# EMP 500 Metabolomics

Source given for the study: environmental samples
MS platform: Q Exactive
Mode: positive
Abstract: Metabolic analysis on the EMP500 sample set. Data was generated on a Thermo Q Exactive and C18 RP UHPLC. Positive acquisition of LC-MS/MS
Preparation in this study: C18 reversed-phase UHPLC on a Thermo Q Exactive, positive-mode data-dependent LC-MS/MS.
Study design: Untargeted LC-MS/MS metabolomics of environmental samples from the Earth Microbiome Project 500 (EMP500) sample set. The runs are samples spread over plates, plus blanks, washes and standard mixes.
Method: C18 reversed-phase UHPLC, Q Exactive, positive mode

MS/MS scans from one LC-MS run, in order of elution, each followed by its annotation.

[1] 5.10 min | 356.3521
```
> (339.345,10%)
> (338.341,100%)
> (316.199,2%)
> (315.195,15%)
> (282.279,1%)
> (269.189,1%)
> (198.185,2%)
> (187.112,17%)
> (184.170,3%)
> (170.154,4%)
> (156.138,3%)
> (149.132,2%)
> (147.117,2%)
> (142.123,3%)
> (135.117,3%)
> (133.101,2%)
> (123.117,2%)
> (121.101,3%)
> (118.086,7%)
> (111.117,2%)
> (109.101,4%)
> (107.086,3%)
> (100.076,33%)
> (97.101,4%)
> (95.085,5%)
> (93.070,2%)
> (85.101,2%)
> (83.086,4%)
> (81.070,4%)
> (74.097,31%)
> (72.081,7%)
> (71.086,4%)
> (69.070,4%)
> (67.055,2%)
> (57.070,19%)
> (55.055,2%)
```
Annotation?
Likely formula C22H45NO2 ([M+H]+, ion C22H46NO2+). Confidence 0.85.
Annotated peaks: 338.341: C22H44NO+ | 118.086: C5H12NO2+ | 100.076: C5H10NO+ | 95.085: C7H11+ | 81.070: C6H9+ | 74.097: C4H12N+ | 72.081: C4H10N+ | 69.070: C5H9+ | 57.070: C4H9+
Ranked candidates for C22H45NO2 [M+H]+: CCCCCCCCCCCCCCCC(O)CC(=O)NCC(C)C (in silico): 0.06 | N-butyl-12-hydroxyoctadecanamide, CCCCCCC(O)CCCCCCCCCCC(=O)NCCCC: 0.03 | CCCCCCC(O)CCCCCCCCCCC(=O)NCC(C)C (in silico): 0.03 | none of these: 0.88

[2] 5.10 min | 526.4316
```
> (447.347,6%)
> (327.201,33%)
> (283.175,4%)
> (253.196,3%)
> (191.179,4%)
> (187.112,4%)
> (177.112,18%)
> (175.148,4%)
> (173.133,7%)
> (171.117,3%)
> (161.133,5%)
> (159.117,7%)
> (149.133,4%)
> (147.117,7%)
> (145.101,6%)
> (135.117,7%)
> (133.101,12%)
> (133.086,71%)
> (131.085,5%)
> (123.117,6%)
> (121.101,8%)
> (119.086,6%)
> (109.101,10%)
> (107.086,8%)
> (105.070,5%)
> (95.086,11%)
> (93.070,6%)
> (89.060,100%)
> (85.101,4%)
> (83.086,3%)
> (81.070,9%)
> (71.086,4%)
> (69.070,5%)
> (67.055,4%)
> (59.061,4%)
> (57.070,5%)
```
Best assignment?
Likely formula C27H56O8 ([M+NH4]+, ion C27H60NO8+). Class: Organooxygen compounds. Confidence 0.90.
Annotated peaks: 327.201: C14H31O8+ | 187.112: C13H15O+ | 173.133: C13H17+ | 161.133: C12H17+ | 149.133: C11H17+ | 131.085: C10H11+ | 123.117: C9H15+ | 119.086: C9H11+ | 109.101: C8H13+ | 107.086: C8H11+ | 105.070: C8H9+ | 95.086: C7H11+ | 93.070: C7H9+ | 81.070: C6H9+ | 71.086: C5H11+ | 69.070: C5H9+ | 67.055: C5H7+ | 57.070: C4H9+
Ranked candidates for C27H56O8 [M+NH4]+: CCCCCCCCCCCCCOCCOCCOCCOCCOCCOCCOCCO: 0.19 | CCCCCCCCCCCC(C)OCCOCCOCCOCCOCCOCCOCCO (in silico): 0.10 | none of these: 0.71

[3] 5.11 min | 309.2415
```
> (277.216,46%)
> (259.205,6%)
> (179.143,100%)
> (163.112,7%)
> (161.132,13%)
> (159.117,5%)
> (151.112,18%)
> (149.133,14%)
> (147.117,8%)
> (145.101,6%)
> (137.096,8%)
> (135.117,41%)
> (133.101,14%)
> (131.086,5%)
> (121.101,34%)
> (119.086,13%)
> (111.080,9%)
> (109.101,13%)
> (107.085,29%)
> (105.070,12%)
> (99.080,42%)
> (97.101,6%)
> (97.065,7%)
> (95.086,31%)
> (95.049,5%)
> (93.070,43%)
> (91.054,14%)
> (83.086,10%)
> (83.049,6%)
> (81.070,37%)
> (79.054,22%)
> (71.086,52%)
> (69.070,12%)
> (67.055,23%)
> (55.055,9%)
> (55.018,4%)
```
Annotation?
Composition C19H33O3+; not identified further. Class: Fatty Acyls. Confidence 1.00.
Annotated peaks: 277.216: C18H29O2+ | 259.205: C18H27O+ | 179.143: C12H19O+ | 163.112: C11H15O+ | 161.132: C12H17+ | 151.112: C10H15O+ | 149.133: C11H17+ | 137.096: C9H13O+ | 131.086: C10H11+ | 119.086: C9H11+ | 111.080: C7H11O+ | 109.101: C8H13+ | 107.085: C8H11+ | 105.070: C8H9+ | 99.080: C6H11O+ | 97.101: C7H13+ | 97.065: C6H9O+ | 95.086: C7H11+ | 95.049: C6H7O+ | 93.070: C7H9+ | 91.054: C7H7+ | 83.086: C6H11+ | 83.049: C5H7O+ | 81.070: C6H9+ | 79.054: C6H7+ | 71.086: C5H11+ | 69.070: C5H9+ | 67.055: C5H7+ | 55.055: C4H7+ | 55.018: C3H3O+

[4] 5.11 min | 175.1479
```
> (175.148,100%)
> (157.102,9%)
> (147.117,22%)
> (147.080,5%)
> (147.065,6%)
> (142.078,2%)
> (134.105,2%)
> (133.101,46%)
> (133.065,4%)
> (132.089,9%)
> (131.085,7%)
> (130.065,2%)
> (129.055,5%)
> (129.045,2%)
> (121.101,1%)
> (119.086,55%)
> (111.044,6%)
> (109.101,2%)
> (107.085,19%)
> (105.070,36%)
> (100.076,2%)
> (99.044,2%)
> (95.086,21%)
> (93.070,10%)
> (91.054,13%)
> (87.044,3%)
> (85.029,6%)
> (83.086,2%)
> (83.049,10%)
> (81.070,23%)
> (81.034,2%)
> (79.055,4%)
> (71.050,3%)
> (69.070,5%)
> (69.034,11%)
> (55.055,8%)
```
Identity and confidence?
Composition C13H19+; not identified further. Confidence 1.00.
Annotated peaks: 175.148: precursor | 131.085: C10H11+ | 119.086: C9H11+ | 107.085: C8H11+ | 105.070: C8H9+ | 95.086: C7H11+ | 93.070: C7H9+ | 91.054: C7H7+ | 83.086: C6H11+ | 81.070: C6H9+ | 79.055: C6H7+ | 69.070: C5H9+ | 55.055: C4H7+
Ranked candidates for C13H20O [M+H-H2O]+: 2,5,5-trimethyl-1,3,6,7-tetrahydronaphthalen-2-ol, CC1(O)CC=C2C(=CCCC2(C)C)C1: 0.12 | CC1=CC2=CC(O)CC(C)(C)C2CC1 (in silico): 0.03 | none of these: 0.85

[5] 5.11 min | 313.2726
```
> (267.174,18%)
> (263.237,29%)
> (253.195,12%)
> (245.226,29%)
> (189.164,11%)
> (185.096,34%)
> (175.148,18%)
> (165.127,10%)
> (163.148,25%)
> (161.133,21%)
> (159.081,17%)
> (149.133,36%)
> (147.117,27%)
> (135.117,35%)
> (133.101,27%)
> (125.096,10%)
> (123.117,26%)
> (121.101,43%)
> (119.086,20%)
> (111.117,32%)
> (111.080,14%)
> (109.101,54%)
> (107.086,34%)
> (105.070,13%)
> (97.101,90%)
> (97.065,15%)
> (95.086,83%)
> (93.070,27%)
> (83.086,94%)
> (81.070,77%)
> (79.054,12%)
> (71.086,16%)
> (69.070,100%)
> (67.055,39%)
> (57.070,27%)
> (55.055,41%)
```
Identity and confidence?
Composition C19H37O3+; not identified further. Class: Fatty Acyls. Confidence 1.00.
Annotated peaks: 263.237: C18H31O+ | 245.226: C18H29+ | 165.127: C11H17O+ | 163.148: C12H19+ | 161.133: C12H17+ | 149.133: C11H17+ | 125.096: C8H13O+ | 123.117: C9H15+ | 119.086: C9H11+ | 111.117: C8H15+ | 111.080: C7H11O+ | 109.101: C8H13+ | 107.086: C8H11+ | 105.070: C8H9+ | 97.101: C7H13+ | 97.065: C6H9O+ | 95.086: C7H11+ | 93.070: C7H9+ | 83.086: C6H11+ | 81.070: C6H9+ | 79.054: C6H7+ | 71.086: C5H11+ | 69.070: C5H9+ | 67.055: C5H7+ | 57.070: C4H9+ | 55.055: C4H7+

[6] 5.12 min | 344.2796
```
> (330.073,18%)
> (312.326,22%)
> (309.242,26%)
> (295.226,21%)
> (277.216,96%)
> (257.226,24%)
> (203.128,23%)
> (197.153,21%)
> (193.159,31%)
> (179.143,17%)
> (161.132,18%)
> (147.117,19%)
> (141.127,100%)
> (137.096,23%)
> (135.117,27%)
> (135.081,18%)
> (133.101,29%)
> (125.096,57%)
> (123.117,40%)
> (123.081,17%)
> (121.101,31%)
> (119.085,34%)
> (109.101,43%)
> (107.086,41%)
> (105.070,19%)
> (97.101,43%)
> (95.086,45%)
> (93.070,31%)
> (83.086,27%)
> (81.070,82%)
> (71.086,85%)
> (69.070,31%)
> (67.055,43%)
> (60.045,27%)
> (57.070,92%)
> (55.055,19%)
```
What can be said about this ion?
Composition C19H38NO4+; not identified further. Confidence 0.97.
Annotated peaks: 309.242: C19H33O3+ | 295.226: C18H31O3+ | 277.216: C18H29O2+ | 203.128: C10H19O4+ | 197.153: C12H21O2+ | 179.143: C12H19O+ | 161.132: C12H17+ | 141.127: C9H17O+ | 137.096: C9H13O+ | 135.081: C9H11O+ | 125.096: C8H13O+ | 123.117: C9H15+ | 123.081: C8H11O+ | 119.085: C9H11+ | 109.101: C8H13+ | 107.086: C8H11+ | 105.070: C8H9+ | 97.101: C7H13+ | 95.086: C7H11+ | 93.070: C7H9+ | 83.086: C6H11+ | 81.070: C6H9+ | 71.086: C5H11+ | 69.070: C5H9+ | 67.055: C5H7+ | 57.070: C4H9+ | 55.055: C4H7+

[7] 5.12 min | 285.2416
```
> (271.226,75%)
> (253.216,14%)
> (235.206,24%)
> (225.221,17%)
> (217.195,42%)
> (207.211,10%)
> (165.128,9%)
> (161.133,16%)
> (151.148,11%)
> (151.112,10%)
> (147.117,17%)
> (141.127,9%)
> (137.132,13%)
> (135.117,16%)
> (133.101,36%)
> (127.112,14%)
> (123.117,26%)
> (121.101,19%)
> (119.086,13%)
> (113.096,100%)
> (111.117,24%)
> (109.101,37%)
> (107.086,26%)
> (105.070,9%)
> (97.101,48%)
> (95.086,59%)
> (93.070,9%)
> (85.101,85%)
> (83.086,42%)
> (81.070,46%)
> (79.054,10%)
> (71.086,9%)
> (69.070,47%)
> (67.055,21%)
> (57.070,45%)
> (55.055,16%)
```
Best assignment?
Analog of Methyl 12-hydroxyoctadecanoate (CCCCCCC(O)CCCCCCCCCCC(=O)OC); mass difference -30.0470, -C2H6. Ion C17H33O3+, neutral C17H32O3. Treat the relationship as a lead only.
Annotated peaks: 235.206: C16H27O+ | 217.195: C16H25+ | 151.148: C11H19+ | 151.112: C10H15O+ | 137.132: C10H17+ | 123.117: C9H15+ | 119.086: C9H11+ | 111.117: C8H15+ | 109.101: C8H13+ | 107.086: C8H11+ | 105.070: C8H9+ | 97.101: C7H13+ | 95.086: C7H11+ | 93.070: C7H9+ | 85.101: C6H13+ | 83.086: C6H11+ | 81.070: C6H9+ | 79.054: C6H7+ | 71.086: C5H11+ | 69.070: C5H9+ | 67.055: C5H7+ | 57.070: C4H9+ | 55.055: C4H7+

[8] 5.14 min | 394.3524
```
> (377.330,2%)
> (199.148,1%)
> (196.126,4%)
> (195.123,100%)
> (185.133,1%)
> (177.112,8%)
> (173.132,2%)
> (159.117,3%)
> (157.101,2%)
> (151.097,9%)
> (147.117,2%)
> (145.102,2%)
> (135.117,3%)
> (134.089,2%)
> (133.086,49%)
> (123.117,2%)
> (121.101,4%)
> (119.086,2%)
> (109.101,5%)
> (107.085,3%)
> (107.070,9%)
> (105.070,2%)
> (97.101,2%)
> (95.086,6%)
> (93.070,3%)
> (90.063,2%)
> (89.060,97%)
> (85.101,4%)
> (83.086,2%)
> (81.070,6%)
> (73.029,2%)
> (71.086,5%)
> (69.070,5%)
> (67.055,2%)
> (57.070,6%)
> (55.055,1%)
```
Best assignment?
Likely formula C21H44O5 ([M+NH4]+, ion C21H48NO5+). Class: Organooxygen compounds. Confidence 0.96.
Annotated peaks: 195.123: C8H19O5+ | 151.097: C6H15O4+ | 109.101: C8H13+ | 107.070: C4H11O3+ | 95.086: C7H11+ | 81.070: C6H9+ | 71.086: C5H11+ | 69.070: C5H9+ | 57.070: C4H9+
Ranked candidates for C21H44O5 [M+NH4]+: 2-[2-[2-(2-tridecoxyethoxy)ethoxy]ethoxy]ethanol, CCCCCCCCCCCCCOCCOCCOCCOCCO: 0.13 | 2-[2-[2-(2-tridecan-7-yloxyethoxy)ethoxy]ethoxy]ethanol, CCCCCCC(CCCCCC)OCCOCCOCCOCCO: 0.06 | CCCCCCCCCCCC(C)OCCOCCOCCOCCO (in silico): 0.04 | none of these: 0.77

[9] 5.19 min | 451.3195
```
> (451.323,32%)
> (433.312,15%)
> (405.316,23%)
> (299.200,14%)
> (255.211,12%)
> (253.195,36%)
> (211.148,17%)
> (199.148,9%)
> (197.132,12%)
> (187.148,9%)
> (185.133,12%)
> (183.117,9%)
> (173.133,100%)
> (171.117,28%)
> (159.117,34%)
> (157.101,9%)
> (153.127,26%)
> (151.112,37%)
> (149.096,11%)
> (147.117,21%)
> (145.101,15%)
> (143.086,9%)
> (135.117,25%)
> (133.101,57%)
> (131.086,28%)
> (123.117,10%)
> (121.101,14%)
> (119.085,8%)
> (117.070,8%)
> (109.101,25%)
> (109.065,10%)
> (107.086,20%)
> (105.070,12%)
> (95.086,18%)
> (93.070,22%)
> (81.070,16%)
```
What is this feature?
Composition C30H43O3+; not identified further. Confidence 0.99.
Annotated peaks: 451.323: precursor | 433.312: C30H41O2+ | 405.316: C29H41O+ | 299.200: C20H27O2+ | 255.211: C19H27+ | 253.195: C19H25+ | 211.148: C16H19+ | 199.148: C15H19+ | 197.132: C15H17+ | 187.148: C14H19+ | 185.133: C14H17+ | 183.117: C14H15+ | 173.133: C13H17+ | 171.117: C13H15+ | 157.101: C12H13+ | 153.127: C10H17O+ | 151.112: C10H15O+ | 149.096: C10H13O+ | 143.086: C11H11+ | 131.086: C10H11+ | 123.117: C9H15+ | 119.085: C9H11+ | 117.070: C9H9+ | 109.101: C8H13+ | 109.065: C7H9O+ | 107.086: C8H11+ | 105.070: C8H9+ | 95.086: C7H11+ | 93.070: C7H9+ | 81.070: C6H9+

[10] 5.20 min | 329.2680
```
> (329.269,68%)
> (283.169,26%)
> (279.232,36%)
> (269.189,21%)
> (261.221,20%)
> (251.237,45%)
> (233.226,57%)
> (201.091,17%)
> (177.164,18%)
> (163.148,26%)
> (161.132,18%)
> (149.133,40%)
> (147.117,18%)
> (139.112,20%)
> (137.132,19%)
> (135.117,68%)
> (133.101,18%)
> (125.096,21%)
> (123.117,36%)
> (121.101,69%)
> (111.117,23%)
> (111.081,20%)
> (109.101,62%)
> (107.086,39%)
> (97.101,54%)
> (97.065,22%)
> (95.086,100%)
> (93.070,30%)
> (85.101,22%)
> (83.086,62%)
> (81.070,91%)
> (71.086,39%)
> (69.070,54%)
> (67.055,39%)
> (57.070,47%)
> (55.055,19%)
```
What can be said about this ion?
Likely formula C19H36O4 ([M+H]+, ion C19H37O4+). Confidence 0.92.
Annotated peaks: 329.269: precursor | 279.232: C18H31O2+ | 261.221: C18H29O+ | 251.237: C17H31O+ | 233.226: C17H29+ | 177.164: C13H21+ | 163.148: C12H19+ | 161.132: C12H17+ | 149.133: C11H17+ | 139.112: C9H15O+ | 137.132: C10H17+ | 125.096: C8H13O+ | 123.117: C9H15+ | 111.117: C8H15+ | 111.081: C7H11O+ | 109.101: C8H13+ | 107.086: C8H11+ | 97.101: C7H13+ | 97.065: C6H9O+ | 95.086: C7H11+ | 93.070: C7H9+ | 85.101: C6H13+ | 83.086: C6H11+ | 81.070: C6H9+ | 71.086: C5H11+ | 69.070: C5H9+ | 67.055: C5H7+ | 57.070: C4H9+ | 55.055: C4H7+
Ranked candidates for C19H36O4 [M+H]+: Nonadecandioic acid, O=C(O)CCCCCCCCCCCCCCCCCC(=O)O: 0.24 | 18-methoxy-18-oxooctadecanoic acid, COC(=O)CCCCCCCCCCCCCCCCC(=O)O: 0.07 | none of these: 0.69

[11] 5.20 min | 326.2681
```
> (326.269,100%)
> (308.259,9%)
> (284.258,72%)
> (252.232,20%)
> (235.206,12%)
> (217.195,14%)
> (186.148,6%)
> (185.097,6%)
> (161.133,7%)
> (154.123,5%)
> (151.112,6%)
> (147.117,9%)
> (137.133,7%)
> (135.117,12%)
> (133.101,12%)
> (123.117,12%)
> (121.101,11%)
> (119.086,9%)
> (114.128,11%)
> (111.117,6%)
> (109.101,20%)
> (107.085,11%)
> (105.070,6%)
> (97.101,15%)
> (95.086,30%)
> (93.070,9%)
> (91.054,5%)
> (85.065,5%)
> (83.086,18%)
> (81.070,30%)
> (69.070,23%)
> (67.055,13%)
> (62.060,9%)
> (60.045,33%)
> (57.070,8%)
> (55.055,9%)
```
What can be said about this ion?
Composition C19H36NO3+; not identified further. Confidence 0.98.
Annotated peaks: 326.269: precursor | 308.259: C19H34NO2+ | 284.258: C17H34NO2+ | 252.232: C16H30NO+ | 235.206: C16H27O+ | 217.195: C16H25+ | 186.148: C10H20NO2+ | 161.133: C12H17+ | 154.123: C9H16NO+ | 151.112: C10H15O+ | 137.133: C10H17+ | 123.117: C9H15+ | 119.086: C9H11+ | 114.128: C7H16N+ | 111.117: C8H15+ | 109.101: C8H13+ | 107.085: C8H11+ | 105.070: C8H9+ | 97.101: C7H13+ | 95.086: C7H11+ | 93.070: C7H9+ | 91.054: C7H7+ | 85.065: C5H9O+ | 83.086: C6H11+ | 81.070: C6H9+ | 69.070: C5H9+ | 67.055: C5H7+ | 62.060: C2H8NO+ | 60.045: C2H6NO+ | 57.070: C4H9+ | 55.055: C4H7+

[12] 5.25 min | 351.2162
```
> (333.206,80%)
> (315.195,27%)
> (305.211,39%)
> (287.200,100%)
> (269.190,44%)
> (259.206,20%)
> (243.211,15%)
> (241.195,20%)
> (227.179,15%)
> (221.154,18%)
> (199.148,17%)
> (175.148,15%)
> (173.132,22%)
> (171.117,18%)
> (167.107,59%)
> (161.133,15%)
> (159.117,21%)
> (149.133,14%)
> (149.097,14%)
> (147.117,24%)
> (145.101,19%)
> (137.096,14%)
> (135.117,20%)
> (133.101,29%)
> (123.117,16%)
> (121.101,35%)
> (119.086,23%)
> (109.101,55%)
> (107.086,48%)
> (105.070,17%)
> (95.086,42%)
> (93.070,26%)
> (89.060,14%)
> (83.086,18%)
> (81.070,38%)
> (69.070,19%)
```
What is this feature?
Likely formula C20H30O5 ([M+H]+, ion C20H31O5+). Confidence 0.72.
Annotated peaks: 333.206: C20H29O4+ | 315.195: C20H27O3+ | 305.211: C19H29O3+ | 287.200: C19H27O2+ | 269.190: C19H25O+ | 259.206: C18H27O+ | 243.211: C18H27+ | 241.195: C18H25+ | 227.179: C17H23+ | 221.154: C14H21O2+ | 199.148: C15H19+ | 175.148: C13H19+ | 173.132: C13H17+ | 171.117: C13H15+ | 167.107: C10H15O2+ | 161.133: C12H17+ | 149.133: C11H17+ | 149.097: C10H13O+ | 137.096: C9H13O+ | 123.117: C9H15+ | 119.086: C9H11+ | 109.101: C8H13+ | 107.086: C8H11+ | 105.070: C8H9+ | 95.086: C7H11+ | 93.070: C7H9+ | 83.086: C6H11+ | 81.070: C6H9+ | 69.070: C5H9+

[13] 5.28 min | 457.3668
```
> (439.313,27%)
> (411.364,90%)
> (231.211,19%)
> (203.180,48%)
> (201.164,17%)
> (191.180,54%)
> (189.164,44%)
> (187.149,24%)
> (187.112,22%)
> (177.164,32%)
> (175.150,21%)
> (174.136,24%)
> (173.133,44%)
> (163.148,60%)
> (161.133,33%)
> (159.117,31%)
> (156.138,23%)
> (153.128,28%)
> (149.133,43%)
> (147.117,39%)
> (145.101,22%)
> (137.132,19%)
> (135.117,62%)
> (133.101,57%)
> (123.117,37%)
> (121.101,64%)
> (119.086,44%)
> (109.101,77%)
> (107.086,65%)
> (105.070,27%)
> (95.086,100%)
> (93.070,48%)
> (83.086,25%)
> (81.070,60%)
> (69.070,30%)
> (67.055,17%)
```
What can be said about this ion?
Likely formula C30H48O3 ([M+H]+, ion C30H49O3+). Class: Prenol lipids. Confidence 0.97.
Annotated peaks: 411.364: C29H47O+ | 231.211: C17H27+ | 203.180: C15H23+ | 201.164: C15H21+ | 191.180: C14H23+ | 189.164: C14H21+ | 187.149: C14H19+ | 187.112: C13H15O+ | 177.164: C13H21+ | 173.133: C13H17+ | 163.148: C12H19+ | 161.133: C12H17+ | 153.128: C10H17O+ | 149.133: C11H17+ | 137.132: C10H17+ | 123.117: C9H15+ | 119.086: C9H11+ | 109.101: C8H13+ | 107.086: C8H11+ | 105.070: C8H9+ | 95.086: C7H11+ | 93.070: C7H9+ | 83.086: C6H11+ | 81.070: C6H9+ | 69.070: C5H9+ | 67.055: C5H7+
Ranked candidates for C30H48O3 [M+H]+: Oleanolic acid, CC1(C)CCC2(C(=O)O)CCC3(C)C(=CCC4C5(C)CCC(O)C(C)(C)C5CCC43C)C2C1: 0.06 | Betulinic Acid, C=C(C)C1CCC2(C(=O)O)CCC3(C)C(CCC4C5(C)CCC(O)C(C)(C)C5CCC43C)C12: 0.05 | C=C(C)C1CCC2(OC=O)CCC3(C)C(CCC4C5(C)CCC(O)C(C)(C)C5CCC43C)C12: 0.04 | Ursolic acid, CC1CCC2(C(=O)O)CCC3(C)C(=CCC4C5(C)CCC(O)C(C)(C)C5CCC43C)C2C1C: 0.04 | CC1CCC2(C)CCC3(C(=O)O)C(=CCC4C5(C)CCC(O)C(C)(C)C5CCC43C)C2C1C: 0.04 | none of these: 0.77

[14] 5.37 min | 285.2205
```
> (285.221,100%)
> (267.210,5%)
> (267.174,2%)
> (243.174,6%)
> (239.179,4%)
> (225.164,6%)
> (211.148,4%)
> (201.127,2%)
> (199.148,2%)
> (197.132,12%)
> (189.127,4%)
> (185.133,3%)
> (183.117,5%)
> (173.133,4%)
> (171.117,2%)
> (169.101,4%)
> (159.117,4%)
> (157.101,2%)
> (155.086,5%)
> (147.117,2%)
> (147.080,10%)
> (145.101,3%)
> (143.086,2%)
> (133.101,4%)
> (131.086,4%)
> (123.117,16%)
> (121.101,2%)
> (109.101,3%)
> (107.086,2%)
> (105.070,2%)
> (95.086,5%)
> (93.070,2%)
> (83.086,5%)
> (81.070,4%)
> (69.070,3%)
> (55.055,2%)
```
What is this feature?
Likely formula C20H28O ([M+H]+, ion C20H29O+). Class: Prenol lipids. Confidence 0.78.
Annotated peaks: 285.221: precursor | 267.210: C20H27+ | 243.174: C17H23O+ | 239.179: C18H23+ | 225.164: C17H21+ | 211.148: C16H19+ | 201.127: C14H17O+ | 199.148: C15H19+ | 197.132: C15H17+ | 189.127: C13H17O+ | 185.133: C14H17+ | 183.117: C14H15+ | 173.133: C13H17+ | 171.117: C13H15+ | 169.101: C13H13+ | 157.101: C12H13+ | 155.086: C12H11+ | 147.080: C10H11O+ | 143.086: C11H11+ | 131.086: C10H11+ | 123.117: C9H15+ | 109.101: C8H13+ | 107.086: C8H11+ | 105.070: C8H9+ | 95.086: C7H11+ | 93.070: C7H9+ | 83.086: C6H11+ | 81.070: C6H9+ | 69.070: C5H9+ | 55.055: C4H7+
Ranked candidates for C20H28O [M+H]+: 7-Dehydroabietanone, CC(C)c1ccc2c(c1)C(=O)CC1C(C)(C)CCCC21C: 0.49 | none of these: 0.51

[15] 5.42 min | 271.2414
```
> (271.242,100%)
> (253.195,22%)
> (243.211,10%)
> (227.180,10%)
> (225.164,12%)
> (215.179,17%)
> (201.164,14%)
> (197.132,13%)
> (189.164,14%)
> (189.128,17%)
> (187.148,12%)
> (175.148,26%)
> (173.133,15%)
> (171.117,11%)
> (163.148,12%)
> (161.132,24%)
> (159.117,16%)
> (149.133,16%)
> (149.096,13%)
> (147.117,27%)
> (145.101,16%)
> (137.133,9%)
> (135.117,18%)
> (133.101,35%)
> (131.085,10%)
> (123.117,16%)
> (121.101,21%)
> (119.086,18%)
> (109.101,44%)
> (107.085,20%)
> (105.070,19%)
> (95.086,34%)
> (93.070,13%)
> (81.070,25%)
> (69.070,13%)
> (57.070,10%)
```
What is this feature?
Composition C20H31+; not identified further. Confidence 1.00.
Annotated peaks: 271.242: precursor | 243.211: C18H27+ | 227.180: C17H23+ | 215.179: C16H23+ | 201.164: C15H21+ | 189.164: C14H21+ | 187.148: C14H19+ | 175.148: C13H19+ | 173.133: C13H17+ | 171.117: C13H15+ | 163.148: C12H19+ | 161.132: C12H17+ | 149.133: C11H17+ | 137.133: C10H17+ | 131.085: C10H11+ | 123.117: C9H15+ | 119.086: C9H11+ | 109.101: C8H13+ | 107.085: C8H11+ | 105.070: C8H9+ | 95.086: C7H11+ | 93.070: C7H9+ | 81.070: C6H9+ | 69.070: C5H9+ | 57.070: C4H9+

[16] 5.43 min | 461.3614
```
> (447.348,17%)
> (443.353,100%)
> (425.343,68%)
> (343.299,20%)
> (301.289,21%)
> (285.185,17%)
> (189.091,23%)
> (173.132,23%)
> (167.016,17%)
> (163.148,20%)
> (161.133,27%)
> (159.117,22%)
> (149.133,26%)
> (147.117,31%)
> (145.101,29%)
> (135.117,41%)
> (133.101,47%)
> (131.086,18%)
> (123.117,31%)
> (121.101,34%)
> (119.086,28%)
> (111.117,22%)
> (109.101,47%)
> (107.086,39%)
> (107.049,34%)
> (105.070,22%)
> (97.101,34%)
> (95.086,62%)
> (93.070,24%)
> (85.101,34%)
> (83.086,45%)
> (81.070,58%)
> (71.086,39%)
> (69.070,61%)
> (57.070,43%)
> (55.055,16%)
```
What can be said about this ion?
Composition C29H49O4+; not identified further. Class: Steroids and steroid derivatives. Confidence 1.00.
Annotated peaks: 447.348: C28H47O4+ | 443.353: C29H47O3+ | 425.343: C29H45O2+ | 343.299: C24H39O+ | 301.289: C22H37+ | 189.091: C12H13O2+ | 173.132: C13H17+ | 163.148: C12H19+ | 161.133: C12H17+ | 149.133: C11H17+ | 131.086: C10H11+ | 123.117: C9H15+ | 119.086: C9H11+ | 111.117: C8H15+ | 109.101: C8H13+ | 107.086: C8H11+ | 107.049: C7H7O+ | 105.070: C8H9+ | 97.101: C7H13+ | 95.086: C7H11+ | 93.070: C7H9+ | 85.101: C6H13+ | 83.086: C6H11+ | 81.070: C6H9+ | 71.086: C5H11+ | 69.070: C5H9+ | 57.070: C4H9+ | 55.055: C4H7+

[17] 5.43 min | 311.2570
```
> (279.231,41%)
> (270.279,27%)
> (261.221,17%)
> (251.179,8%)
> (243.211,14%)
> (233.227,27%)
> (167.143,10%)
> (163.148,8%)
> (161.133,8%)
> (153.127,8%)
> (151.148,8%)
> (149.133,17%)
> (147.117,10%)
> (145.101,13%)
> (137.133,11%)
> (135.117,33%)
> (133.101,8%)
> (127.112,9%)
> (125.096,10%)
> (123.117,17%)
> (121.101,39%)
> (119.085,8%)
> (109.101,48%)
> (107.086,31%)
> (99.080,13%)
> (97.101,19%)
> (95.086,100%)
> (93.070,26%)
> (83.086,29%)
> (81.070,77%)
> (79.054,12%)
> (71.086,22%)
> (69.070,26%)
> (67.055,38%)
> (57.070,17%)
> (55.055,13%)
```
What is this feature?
Composition C19H35O3+; not identified further. Confidence 1.00.
Annotated peaks: 279.231: C18H31O2+ | 261.221: C18H29O+ | 243.211: C18H27+ | 233.227: C17H29+ | 167.143: C11H19O+ | 163.148: C12H19+ | 161.133: C12H17+ | 153.127: C10H17O+ | 151.148: C11H19+ | 149.133: C11H17+ | 137.133: C10H17+ | 127.112: C8H15O+ | 125.096: C8H13O+ | 123.117: C9H15+ | 119.085: C9H11+ | 109.101: C8H13+ | 107.086: C8H11+ | 99.080: C6H11O+ | 97.101: C7H13+ | 95.086: C7H11+ | 93.070: C7H9+ | 83.086: C6H11+ | 81.070: C6H9+ | 79.054: C6H7+ | 71.086: C5H11+ | 69.070: C5H9+ | 67.055: C5H7+ | 57.070: C4H9+ | 55.055: C4H7+

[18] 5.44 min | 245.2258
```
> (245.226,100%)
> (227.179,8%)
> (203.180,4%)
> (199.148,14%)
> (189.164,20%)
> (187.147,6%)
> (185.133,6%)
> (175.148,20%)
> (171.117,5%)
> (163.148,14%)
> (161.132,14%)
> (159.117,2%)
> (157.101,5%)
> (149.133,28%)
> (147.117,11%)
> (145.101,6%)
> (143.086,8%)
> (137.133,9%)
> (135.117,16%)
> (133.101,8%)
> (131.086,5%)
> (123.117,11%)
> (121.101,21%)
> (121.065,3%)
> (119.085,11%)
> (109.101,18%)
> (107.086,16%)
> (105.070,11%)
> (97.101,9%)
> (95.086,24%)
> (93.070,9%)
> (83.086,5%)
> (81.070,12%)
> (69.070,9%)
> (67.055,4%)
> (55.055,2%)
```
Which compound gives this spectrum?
Composition C18H29+; not identified further. Confidence 1.00.
Annotated peaks: 245.226: precursor | 203.180: C15H23+ | 189.164: C14H21+ | 187.147: C14H19+ | 175.148: C13H19+ | 163.148: C12H19+ | 161.132: C12H17+ | 149.133: C11H17+ | 137.133: C10H17+ | 131.086: C10H11+ | 123.117: C9H15+ | 119.085: C9H11+ | 109.101: C8H13+ | 107.086: C8H11+ | 105.070: C8H9+ | 97.101: C7H13+ | 95.086: C7H11+ | 93.070: C7H9+ | 83.086: C6H11+ | 81.070: C6H9+ | 69.070: C5H9+ | 67.055: C5H7+ | 55.055: C4H7+
